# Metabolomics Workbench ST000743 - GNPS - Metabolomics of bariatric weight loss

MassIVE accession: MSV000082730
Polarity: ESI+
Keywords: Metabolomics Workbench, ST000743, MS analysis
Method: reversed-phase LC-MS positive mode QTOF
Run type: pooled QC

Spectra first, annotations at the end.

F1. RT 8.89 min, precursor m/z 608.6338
- >25%: 590.622 [C40H80NO+ (loss of H2O)] / 608.633 [C40H82NO2+ (precursor)]
- 5-25%: 268.299 [C18H38N+] / 340.358 [C22H46NO+]
- <5%: 286.308 / 591.602
F2. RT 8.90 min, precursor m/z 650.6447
- >25%: 264.267 [C18H34N+] / 632.631 [C42H82NO2+ (loss of H2O)] / 650.642 [C42H84NO3+ (precursor)]
- 5-25%: 252.268 [C17H34N+] / 282.278 [C18H36NO+] / 602.622 [C41H80NO+ (loss of CH4O2)] / 614.622 [C42H80NO+ (loss of 2 H2O)]
- <5%: 368.387
F3. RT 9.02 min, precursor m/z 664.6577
- >25%: 278.285 [C19H36N+] / 646.650 [C43H84NO2+ (loss of H2O)] / 664.661 [C43H86NO3+ (precursor)]
- 5-25%: 264.269 [C18H34N+] / 296.293 [C19H38NO+] / 628.636 [C43H82NO+ (loss of 2 H2O)]
- <5%: 266.283 / 292.301 / 608.393 / 616.639
F4. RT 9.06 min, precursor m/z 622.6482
- >25%: 622.648 [C41H84NO2+ (precursor)]
- 5-25%: 268.298 [C18H38N+] / 354.371 [C23H48NO+] / 604.636 [C41H82NO+ (loss of H2O)]
- <5%: 282.318 / 286.312 / 311.294 / 338.340 [C22H44NO+] / 605.579 / 605.622 [C41H81O2+ (loss of NH3)]
F5. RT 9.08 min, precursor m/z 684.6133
- >25%: 439.376 [C27H51O4+] / 467.408 [C29H55O4+] / 684.613 [C41H82NO6+ (precursor)]
- 5-25%: 411.346 [C25H47O4+] / 495.440 [C31H59O4+] / 523.469 [C33H63O4+]
- <5%: 183.173 / 383.315 [C23H43O4+] / 551.503 [C35H67O4+]
F6. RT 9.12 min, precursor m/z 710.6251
- >25%: 493.424 [C31H57O4+] / 710.629 [C43H84NO6+ (precursor)]
- 5-25%: 411.344 [C25H47O4+] / 437.362 [C27H49O4+] / 439.376 [C27H51O4+] / 465.393 [C29H53O4+] / 521.456 [C33H61O4+] / 549.482
- <5%: 467.409 [C29H55O4+] / 495.438 / 577.521 / 693.603
F7. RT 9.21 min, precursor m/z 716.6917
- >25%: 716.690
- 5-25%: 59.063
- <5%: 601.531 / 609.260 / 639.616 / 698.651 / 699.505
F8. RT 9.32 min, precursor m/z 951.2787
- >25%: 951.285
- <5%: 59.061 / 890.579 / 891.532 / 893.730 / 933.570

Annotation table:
F1 (608.6338): Ion C40H82NO2+, likely [M+H]+ of C40H81NO2; structure open. Class: Fatty Acyls.
Structure candidates for C40H81NO2 [M+H]+, most likely first: 0.30 N-[(2S,3R)-3-hydroxyoctadecan-2-yl]docosanamide, CCCCCCCCCCCCCCCCCCCCCC(=O)NC(C)C(O)CCCCCCCCCCCCCCC; 0.05 CCCCCCCCCCCCCCCCCCCCCC(=O)NC(CO)CCCCCCCCCCCCCCCC (in silico); 0.65 something else
F2 (650.6447): Lipid: Cer 18:1;O2/24:0 (C42H83NO3, [M+H]+).
F3 (664.6577): Ion C43H86NO3+, likely [M+H]+ of C43H85NO3; structure open.
F4 (622.6482): Ion C41H84NO2+, likely [M+H]+ of C41H83NO2; structure open. Confidence 0.98.
Structure candidates for C41H83NO2 [M+H]+, most likely first: 0.19 CCCCCCCCCCCCCCCCCCCCCCC(=O)NC(C)C(O)CCCCCCCCCCCCCCC (in silico); 0.81 something else
F5 (684.6133): Level 3: TG 38:0 | C41H78O6 | [M+NH4]+.
F6 (710.6251): Level 3: TG 40:1 | C43H80O6 | [M+NH4]+.
F7 (716.6917): Unassigned.
F8 (951.2787): Unassigned.
